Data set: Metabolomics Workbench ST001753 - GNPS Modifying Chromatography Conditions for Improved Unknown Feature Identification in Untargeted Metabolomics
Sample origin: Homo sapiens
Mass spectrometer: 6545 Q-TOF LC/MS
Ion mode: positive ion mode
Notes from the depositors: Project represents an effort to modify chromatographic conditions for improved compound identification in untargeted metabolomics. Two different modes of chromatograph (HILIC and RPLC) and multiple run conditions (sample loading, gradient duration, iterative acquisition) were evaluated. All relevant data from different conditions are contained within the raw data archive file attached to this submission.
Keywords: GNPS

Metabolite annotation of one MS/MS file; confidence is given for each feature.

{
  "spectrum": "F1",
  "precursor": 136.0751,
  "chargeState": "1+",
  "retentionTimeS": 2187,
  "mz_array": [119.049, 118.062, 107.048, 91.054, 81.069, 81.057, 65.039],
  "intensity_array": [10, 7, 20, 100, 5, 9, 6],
  "annotation": ["C8H7O+ (NH3 lost)", "", "C7H7O+ (CH3N lost)", "C7H7+ (CH3NO lost)", "C6H9+ (C2HNO lost)", "", "C5H5+ (C3H5NO lost)"]
}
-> Composition C8H10NO+; not identified further. Confidence 1.00.

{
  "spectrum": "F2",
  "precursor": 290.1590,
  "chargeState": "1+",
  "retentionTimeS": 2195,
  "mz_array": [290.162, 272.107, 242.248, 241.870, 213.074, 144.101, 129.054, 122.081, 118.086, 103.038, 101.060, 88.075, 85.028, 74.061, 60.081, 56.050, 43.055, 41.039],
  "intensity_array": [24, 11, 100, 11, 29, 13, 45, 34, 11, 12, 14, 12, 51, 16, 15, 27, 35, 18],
  "annotation": ["precursor", "", "", "", "C10H13O5+ (C3H11NO lost)", "C7H14NO2+", "C6H9O3+", "C4H12NO3+", "C5H12NO2+", "C4H7O3+", "C5H9O2+", "C4H10NO+", "C4H5O2+", "C3H8NO+", "C3H10N+", "C3H6N+", "C3H7+", "C3H5+"]
}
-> CAR 6:1;O2, C13H23NO6, [M+H]+; acylcarnitine by its class-specific fragments.

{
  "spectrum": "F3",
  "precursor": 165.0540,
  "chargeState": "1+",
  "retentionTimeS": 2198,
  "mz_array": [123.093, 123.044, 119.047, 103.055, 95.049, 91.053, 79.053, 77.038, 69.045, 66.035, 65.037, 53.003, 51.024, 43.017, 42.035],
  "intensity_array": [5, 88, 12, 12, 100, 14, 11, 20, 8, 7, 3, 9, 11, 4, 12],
  "annotation": ["", "C7H7O2+ (C2H2O lost)", "", "C8H7+ (CH2O3 lost)", "C6H7O+ (C3H2O2 lost)", "C7H7+ (C2H2O3 lost)", "C6H7+ (C3H2O3 lost)", "C6H5+ (C3H4O3 lost)", "", "", "", "C3HO+", "C4H3+", "", ""]
}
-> Composition C9H9O3+; not identified further. Confidence 1.00.

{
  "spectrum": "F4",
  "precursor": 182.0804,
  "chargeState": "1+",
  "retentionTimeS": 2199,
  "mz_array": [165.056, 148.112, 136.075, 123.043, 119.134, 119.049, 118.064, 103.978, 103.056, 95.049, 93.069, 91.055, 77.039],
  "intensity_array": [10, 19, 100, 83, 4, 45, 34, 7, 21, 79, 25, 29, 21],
  "annotation": ["", "", "C8H10NO+ (CH2O2 lost)", "C7H7O2+ (C2H5NO lost)", "", "C8H7O+ (CH5NO2 lost)", "C8H8N+ (CH2O2 + H2O lost)", "", "", "C6H7O+ (C3H5NO2 lost)", "", "C7H7+ (C2H5NO3 lost)", ""]
}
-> Level 3: C9H11NO3 | [M+H]+ | Tyrosine or isomer | Oc1ccc(CC(N)C(=O)O)cc1

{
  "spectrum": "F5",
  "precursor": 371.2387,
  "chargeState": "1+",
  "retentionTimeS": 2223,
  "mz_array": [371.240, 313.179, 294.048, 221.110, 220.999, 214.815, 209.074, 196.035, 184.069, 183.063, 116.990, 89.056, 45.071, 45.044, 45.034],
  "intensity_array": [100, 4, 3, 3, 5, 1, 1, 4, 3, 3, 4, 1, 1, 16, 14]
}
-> Unassigned.

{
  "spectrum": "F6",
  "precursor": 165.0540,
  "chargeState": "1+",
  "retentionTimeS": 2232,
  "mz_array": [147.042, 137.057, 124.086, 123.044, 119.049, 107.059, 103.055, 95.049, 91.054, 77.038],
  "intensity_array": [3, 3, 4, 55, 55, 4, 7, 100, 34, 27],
  "annotation": ["", "", "", "C7H7O2+ (C2H2O lost)", "C8H7O+ (CH2O2 lost)", "", "C8H7+ (CH2O3 lost)", "C6H7O+ (C3H2O2 lost)", "C7H7+ (C2H2O3 lost)", "C6H5+ (C3H4O3 lost)"]
}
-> Level 3: related to the [M+H-H2O]+ ion of Tropic acid, O=C(O)C(CO)c1ccccc1, with +O (+15.9949 Da). Ion formula C9H9O3+. Suggests an extra oxygen (hydroxylated or oxidized form). Treat the relationship as a lead only.

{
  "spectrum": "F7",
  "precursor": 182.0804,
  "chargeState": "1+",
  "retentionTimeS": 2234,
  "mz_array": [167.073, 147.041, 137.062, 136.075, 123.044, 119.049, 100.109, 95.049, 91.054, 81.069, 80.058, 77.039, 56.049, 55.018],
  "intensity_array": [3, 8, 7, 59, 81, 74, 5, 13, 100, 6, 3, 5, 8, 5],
  "annotation": ["", "", "", "C8H10NO+ tyrosine immonium", "C7H7O2+ (C2H5NO lost)", "C8H7O+ (CH5NO2 lost)", "", "C6H7O+ (*c1ccc(O)cc1)", "C7H7+ benzyl/tropylium", "", "", "", "", ""]
}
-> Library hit: Tyrosine; C9H11NO3; [M+H]+; NC(Cc1ccc(O)cc1)C(=O)O.

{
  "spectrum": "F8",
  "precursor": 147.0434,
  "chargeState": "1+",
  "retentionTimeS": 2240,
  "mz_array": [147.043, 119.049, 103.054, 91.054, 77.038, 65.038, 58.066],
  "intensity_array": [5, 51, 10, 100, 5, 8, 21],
  "annotation": ["precursor", "C8H7O+ (CO lost)", "C8H7+ (CO2 lost)", "C7H7+ (C2O2 lost)", "C6H5+ (C3H2O2 lost)", "C5H5+ (C4H2O2 lost)", ""]
}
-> Composition C9H7O2+; not identified further. Confidence 1.00.

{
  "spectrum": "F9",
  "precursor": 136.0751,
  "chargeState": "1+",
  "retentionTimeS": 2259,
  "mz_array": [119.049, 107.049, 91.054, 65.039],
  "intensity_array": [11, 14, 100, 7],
  "annotation": ["C8H7O+ (NH3 lost)", "C7H7O+ (CH3N lost)", "C7H7+ (CH3NO lost)", "C5H5+ (C3H5NO lost)"]
}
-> Composition C8H10NO+; not identified further. Confidence 1.00.

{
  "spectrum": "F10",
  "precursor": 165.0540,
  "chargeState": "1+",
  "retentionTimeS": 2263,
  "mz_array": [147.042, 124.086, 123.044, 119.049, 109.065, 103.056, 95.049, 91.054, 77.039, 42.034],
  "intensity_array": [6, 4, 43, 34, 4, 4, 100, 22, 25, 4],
  "annotation": ["", "", "C7H7O2+ (C2H2O lost)", "C8H7O+ (CH2O2 lost)", "C7H9O+ (C2O2 lost)", "C8H7+ (CH2O3 lost)", "C6H7O+ (C3H2O2 lost)", "C7H7+ (C2H2O3 lost)", "C6H5+ (C3H4O3 lost)", ""]
}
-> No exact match. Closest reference: Tropic acid, O=C(O)C(CO)c1ccccc1 ([M+H-H2O]+ 149.0597), shifted by +15.9949 (+O). That gives C9H9O3+. Suggests an extra oxygen (hydroxylated or oxidized form). The scaffold is a hypothesis.

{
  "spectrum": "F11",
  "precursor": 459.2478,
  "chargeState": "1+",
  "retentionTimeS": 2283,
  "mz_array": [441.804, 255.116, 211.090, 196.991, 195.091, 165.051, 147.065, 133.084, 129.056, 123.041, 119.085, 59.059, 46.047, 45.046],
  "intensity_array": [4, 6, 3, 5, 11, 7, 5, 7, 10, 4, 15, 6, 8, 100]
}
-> Unassigned.

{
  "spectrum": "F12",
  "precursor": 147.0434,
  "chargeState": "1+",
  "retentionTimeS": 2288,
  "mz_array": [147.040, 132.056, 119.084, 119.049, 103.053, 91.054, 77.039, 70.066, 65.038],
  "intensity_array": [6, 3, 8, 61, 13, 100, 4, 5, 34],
  "annotation": ["", "", "", "C8H7O+ (CO lost)", "C8H7+ (CO2 lost)", "C7H7+ (C2O2 lost)", "", "", "C5H5+ (C4H2O2 lost)"]
}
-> Composition C9H7O2+; not identified further. Confidence 1.00.

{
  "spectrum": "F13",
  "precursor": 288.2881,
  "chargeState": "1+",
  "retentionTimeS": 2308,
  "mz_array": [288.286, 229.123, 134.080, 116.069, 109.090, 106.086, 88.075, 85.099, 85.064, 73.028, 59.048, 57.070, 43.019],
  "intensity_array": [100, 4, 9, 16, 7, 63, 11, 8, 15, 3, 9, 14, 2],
  "annotation": ["precursor", "", "", "", "", "", "", "", "C5H9O+", "C3H5O2+", "C3H7O+", "C4H9+", ""]
}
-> Composition C17H38NO2+; not identified further. Confidence 1.00.

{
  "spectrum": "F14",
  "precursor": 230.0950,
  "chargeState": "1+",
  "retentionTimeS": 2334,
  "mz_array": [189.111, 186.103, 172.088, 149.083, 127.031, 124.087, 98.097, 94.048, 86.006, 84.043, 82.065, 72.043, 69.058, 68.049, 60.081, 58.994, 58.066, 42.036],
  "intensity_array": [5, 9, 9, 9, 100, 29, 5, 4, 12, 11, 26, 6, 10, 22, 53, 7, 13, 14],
  "annotation": ["", "", "", "", "", "", "", "", "C3H4NS+", "", "", "", "", "C4H6N+", "C3H10N+", "C2H3S+", "C3H8N+", ""]
}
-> Formula C9H16N3O2S, ion [M]+. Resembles Ergothioneine (C[N+](C)(C)C(Cc1c[nH]c(=S)[nH]1)C(=O)O) but not peak for peak; possibly an isomer.

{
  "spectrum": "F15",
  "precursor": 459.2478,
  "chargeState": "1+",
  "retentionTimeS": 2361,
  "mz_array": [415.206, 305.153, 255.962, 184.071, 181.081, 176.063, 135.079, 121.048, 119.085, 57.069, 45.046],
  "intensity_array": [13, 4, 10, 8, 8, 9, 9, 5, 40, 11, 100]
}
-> No confident match or formula.

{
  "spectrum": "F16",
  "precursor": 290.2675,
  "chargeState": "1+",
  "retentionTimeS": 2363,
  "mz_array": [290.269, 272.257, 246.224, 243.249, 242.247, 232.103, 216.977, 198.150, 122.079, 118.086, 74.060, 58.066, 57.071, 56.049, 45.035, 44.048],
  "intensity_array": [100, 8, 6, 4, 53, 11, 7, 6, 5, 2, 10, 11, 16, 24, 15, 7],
  "annotation": ["precursor", "C16H34NO2+ (H2O lost)", "", "", "C15H32NO+ (CH4O2 lost)", "", "", "", "", "", "C3H8NO+", "C3H8N+", "C4H9+", "C3H6N+", "", "C2H6N+"]
}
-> Composition C16H36NO3+; not identified further. Confidence 1.00.
Ranked candidates for C16H35NO3 [M+H]+: N,N-bis(2-hydroxyethyl)dodecan-1-amine oxide, CCCCCCCCCCCC[N+]([O-])(CCO)CCO: 0.51; something else: 0.49

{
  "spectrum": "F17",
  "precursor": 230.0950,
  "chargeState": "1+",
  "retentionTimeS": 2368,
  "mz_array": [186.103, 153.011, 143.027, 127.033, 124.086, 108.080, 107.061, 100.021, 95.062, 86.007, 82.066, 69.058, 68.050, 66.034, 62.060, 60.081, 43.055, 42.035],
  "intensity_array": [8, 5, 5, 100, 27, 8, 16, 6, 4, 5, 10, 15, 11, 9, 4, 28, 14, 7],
  "annotation": ["", "", "C5H7N2OS+ (C4H9NO lost)", "C5H7N2S+", "", "", "", "C4H6NS+", "", "C3H4NS+", "", "", "C4H6N+", "", "", "C3H10N+", "", ""]
}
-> C9H16N3O2S, [M]+: Ergothioneine or an isomer (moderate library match). C[N+](C)(C)C(Cc1c[nH]c(=S)[nH]1)C(=O)O

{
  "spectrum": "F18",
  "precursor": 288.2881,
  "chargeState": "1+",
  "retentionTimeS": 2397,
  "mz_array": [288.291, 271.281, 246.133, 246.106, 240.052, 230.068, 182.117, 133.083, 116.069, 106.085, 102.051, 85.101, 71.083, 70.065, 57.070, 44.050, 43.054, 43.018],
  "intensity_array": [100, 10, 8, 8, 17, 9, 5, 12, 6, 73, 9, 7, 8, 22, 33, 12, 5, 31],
  "annotation": ["precursor", "", "", "", "", "", "", "", "", "C4H12NO2+", "", "C6H13+", "", "C4H8N+", "C4H9+", "C2H6N+", "C3H7+", "C2H3O+"]
}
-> Composition C17H38NO2+; not identified further. Confidence 0.93.
Ranked candidates for C17H34O2 [M+NH4]+: Methyl hexadecanoate, CCCCCCCCCCCCCCCC(=O)OC: 0.30; FA 17:0, CCCCCCCCCCCCCCCCC(=O)O: 0.08; something else: 0.62

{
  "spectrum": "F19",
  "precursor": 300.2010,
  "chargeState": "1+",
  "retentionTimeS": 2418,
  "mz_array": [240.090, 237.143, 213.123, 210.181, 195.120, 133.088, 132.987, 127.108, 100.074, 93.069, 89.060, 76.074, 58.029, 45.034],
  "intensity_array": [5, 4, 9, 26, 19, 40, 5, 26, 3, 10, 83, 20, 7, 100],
  "annotation": ["", "", "", "", "", "", "", "", "", "C7H9+", "C4H9O2+", "", "", "C2H5O+"]
}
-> Composition C12H30NO7+; not identified further. Confidence 0.91.

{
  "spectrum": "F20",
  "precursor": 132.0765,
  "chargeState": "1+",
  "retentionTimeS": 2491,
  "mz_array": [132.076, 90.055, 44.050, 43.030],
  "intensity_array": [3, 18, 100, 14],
  "annotation": ["precursor", "C3H8NO2+ (CH2N2 lost)", "C2H6N+ (C2H4N2O2 lost)", ""]
}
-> Level 2: Creatine | C4H9N3O2 | [M+H]+ | CN(CC(=O)O)C(=N)N

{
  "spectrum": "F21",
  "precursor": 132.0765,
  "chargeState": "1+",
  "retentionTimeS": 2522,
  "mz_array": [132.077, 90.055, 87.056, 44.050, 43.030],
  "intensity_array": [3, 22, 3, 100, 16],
  "annotation": ["precursor", "C3H8NO2+ (CH2N2 lost)", "C3H7N2O+ (CH3NO lost)", "C2H6N+ (C2H4N2O2 lost)", ""]
}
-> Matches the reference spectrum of Creatine. Formula C4H9N3O2, ion [M+H]+, structure CN(CC(=O)O)C(=N)N.

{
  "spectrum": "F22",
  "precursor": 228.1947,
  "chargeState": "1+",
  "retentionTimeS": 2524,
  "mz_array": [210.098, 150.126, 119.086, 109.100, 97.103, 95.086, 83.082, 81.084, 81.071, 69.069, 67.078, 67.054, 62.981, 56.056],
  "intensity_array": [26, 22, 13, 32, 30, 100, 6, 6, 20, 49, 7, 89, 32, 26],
  "annotation": ["", "C10H16N+ (C3H10O2 lost)", "C9H11+", "C8H13+", "C7H13+", "C7H11+", "", "", "C6H9+", "C5H9+", "", "C5H7+", "", ""]
}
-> Composition C13H26NO2+; not identified further. Confidence 0.98.

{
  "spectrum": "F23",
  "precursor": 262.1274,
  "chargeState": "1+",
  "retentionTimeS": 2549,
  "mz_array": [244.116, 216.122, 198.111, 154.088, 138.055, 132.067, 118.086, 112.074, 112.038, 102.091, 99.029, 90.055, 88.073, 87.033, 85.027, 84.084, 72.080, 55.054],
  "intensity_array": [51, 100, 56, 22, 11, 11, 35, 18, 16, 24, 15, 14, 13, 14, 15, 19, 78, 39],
  "annotation": ["C11H18NO5+ (H2O lost)", "C10H18NO4+ (CH2O2 lost)", "C10H16NO3+ (CH2O2 + H2O lost)", "C8H12NO2+", "C7H8NO2+", "", "C5H12NO2+", "", "C5H6NO2+", "C5H12NO+", "", "C3H8NO2+", "", "", "", "", "C4H10N+", "C4H7+"]
}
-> Composition C11H20NO6+; not identified further. Confidence 1.00.
Ranked candidates for C11H21NO7 [M+H-H2O]+: N-(1-Deoxy-1-fructosyl)valine, CC(C)C(NCC1(O)OC(CO)C(O)C1O)C(=O)O: 0.14; CC(C)C(NCC(=O)C(O)C(O)C(O)CO)C(=O)O: 0.10; N-(1-deoxy-fructopyranos-1-yl)-valine betaine, CC(C)C(NCC1(O)OCC(O)C(O)C1O)C(=O)O: 0.04; something else: 0.72

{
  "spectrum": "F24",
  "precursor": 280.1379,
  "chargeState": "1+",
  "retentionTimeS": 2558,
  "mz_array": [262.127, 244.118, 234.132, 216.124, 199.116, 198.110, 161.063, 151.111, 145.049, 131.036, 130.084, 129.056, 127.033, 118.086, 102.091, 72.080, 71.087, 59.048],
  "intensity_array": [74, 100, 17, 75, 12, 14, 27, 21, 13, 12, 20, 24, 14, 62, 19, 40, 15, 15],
  "annotation": ["C11H20NO6+ (H2O lost)", "C11H18NO5+ (2 H2O lost)", "C10H20NO5+ (CH2O2 lost)", "C10H18NO4+ (CH2O2 + H2O lost)", "", "", "", "C10H15O+", "C6H9O4+", "", "", "C6H9O3+", "", "C5H12NO2+", "C5H12NO+", "C4H10N+", "C5H11+", "C3H7O+"]
}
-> C11H22NO7+; most likely C11H21NO7 as [M+H]+. No structure assigned. Confidence 0.94.
Ranked candidates for C11H21NO7 [M+H]+: CC(C)C(NCC(=O)C(O)C(O)C(O)CO)C(=O)O: 0.12; N-(1-Deoxy-1-fructosyl)valine, CC(C)C(NCC1(O)OC(CO)C(O)C1O)C(=O)O: 0.08; N-(1-deoxy-fructopyranos-1-yl)-valine betaine, CC(C)C(NCC1(O)OCC(O)C(O)C1O)C(=O)O: 0.06; CC(C)C(NC(C=O)C(O)C(O)C(O)CO)C(=O)O: 0.05; something else: 0.69

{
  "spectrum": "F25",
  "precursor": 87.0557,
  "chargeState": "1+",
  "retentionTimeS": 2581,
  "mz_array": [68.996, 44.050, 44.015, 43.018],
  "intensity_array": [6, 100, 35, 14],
  "annotation": ["", "C2H6N+ (HNCO lost)", "CH2NO+ (C2H5N lost)", "C2H3O+ (CH4N2 lost)"]
}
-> C3H7N2O+; most likely C3H6N2O as [M+H]+. No structure assigned. Confidence 0.97.
Ranked candidates for C3H6N2O [M+H]+: 2-Imidazolidinone, O=C1NCCN1: 0.32; 4-methyl-1,3-diazetidin-2-one, CC1NC(=O)N1: 0.05; 4,5-dihydro-1,3-oxazol-2-amine, NC1=NCCO1: 0.03; something else: 0.60

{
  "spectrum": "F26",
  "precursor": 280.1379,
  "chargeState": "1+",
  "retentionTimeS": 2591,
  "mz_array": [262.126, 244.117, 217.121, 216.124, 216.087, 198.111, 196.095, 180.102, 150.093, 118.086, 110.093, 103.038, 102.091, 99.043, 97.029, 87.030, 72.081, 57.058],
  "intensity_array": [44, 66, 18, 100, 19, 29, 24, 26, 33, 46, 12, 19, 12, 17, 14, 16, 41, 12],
  "annotation": ["C11H20NO6+ (H2O lost)", "C11H18NO5+ (2 H2O lost)", "", "C10H18NO4+ (CH2O2 + H2O lost)", "C9H14NO5+ (C2H8O2 lost)", "C10H16NO3+ (CH6O4 lost)", "C10H14NO3+ (CH8O4 lost)", "C10H14NO2+", "", "C5H12NO2+", "", "C4H7O3+", "C5H12NO+", "C5H7O2+", "C5H5O2+", "", "C4H10N+", ""]
}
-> C11H22NO7+; most likely C11H21NO7 as [M+H]+. No structure assigned. Confidence 0.95.
Ranked candidates for C11H21NO7 [M+H]+: CC(C)C(NCC(=O)C(O)C(O)C(O)CO)C(=O)O: 0.10; N-(1-Deoxy-1-fructosyl)valine, CC(C)C(NCC1(O)OC(CO)C(O)C1O)C(=O)O: 0.08; N-(1-deoxy-fructopyranos-1-yl)-valine betaine, CC(C)C(NCC1(O)OCC(O)C(O)C1O)C(=O)O: 0.03; something else: 0.79

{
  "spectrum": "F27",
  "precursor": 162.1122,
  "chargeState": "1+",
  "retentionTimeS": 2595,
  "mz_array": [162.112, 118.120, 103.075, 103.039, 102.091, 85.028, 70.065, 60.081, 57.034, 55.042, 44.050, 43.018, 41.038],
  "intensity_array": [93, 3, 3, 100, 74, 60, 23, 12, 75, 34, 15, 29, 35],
  "annotation": ["precursor", "", "", "C4H7O3+ (C3H9N lost)", "C5H12NO+ (C2H4O2 lost)", "C4H5O2+ (C3H11NO lost)", "", "C3H10N+", "C3H5O+", "", "C2H6N+", "C2H3O+", "C3H5+"]
}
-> [M+H]+ of C7H15NO3. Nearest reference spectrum Carnitine, C[N+](C)(C)CC(O)CC(=O)[O-]; the fit is partial, so an isomer is as likely.

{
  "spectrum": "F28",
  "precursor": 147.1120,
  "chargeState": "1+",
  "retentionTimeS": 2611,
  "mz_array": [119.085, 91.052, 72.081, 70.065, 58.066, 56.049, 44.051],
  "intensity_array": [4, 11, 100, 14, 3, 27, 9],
  "annotation": ["", "", "C4H10N+ (C2H5NO2 lost)", "C4H8N+ (C2H7NO2 lost)", "", "C3H6N+ (C3H9NO2 lost)", "C2H6N+"]
}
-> Composition C6H15N2O2+; not identified further. Confidence 1.00.

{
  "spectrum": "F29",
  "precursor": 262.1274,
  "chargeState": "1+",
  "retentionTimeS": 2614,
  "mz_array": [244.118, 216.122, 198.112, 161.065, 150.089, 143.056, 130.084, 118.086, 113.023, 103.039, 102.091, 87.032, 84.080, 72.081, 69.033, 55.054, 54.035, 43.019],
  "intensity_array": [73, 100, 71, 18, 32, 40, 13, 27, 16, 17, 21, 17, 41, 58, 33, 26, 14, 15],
  "annotation": ["C11H18NO5+ (H2O lost)", "C10H18NO4+ (CH2O2 lost)", "C10H16NO3+ (CH2O2 + H2O lost)", "", "", "", "", "C5H12NO2+", "C5H5O3+", "C4H7O3+", "C5H12NO+", "", "C5H10N+", "C4H10N+", "C4H5O+", "C4H7+", "C3H4N+", "C2H3O+"]
}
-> Composition C11H20NO6+; not identified further. Confidence 1.00.
Ranked candidates for C11H21NO7 [M+H-H2O]+: N-(1-Deoxy-1-fructosyl)valine, CC(C)C(NCC1(O)OC(CO)C(O)C1O)C(=O)O: 0.15; CC(C)C(NCC(=O)C(O)C(O)C(O)CO)C(=O)O: 0.10; N-(1-deoxy-fructopyranos-1-yl)-valine betaine, CC(C)C(NCC1(O)OCC(O)C(O)C1O)C(=O)O: 0.04; something else: 0.71
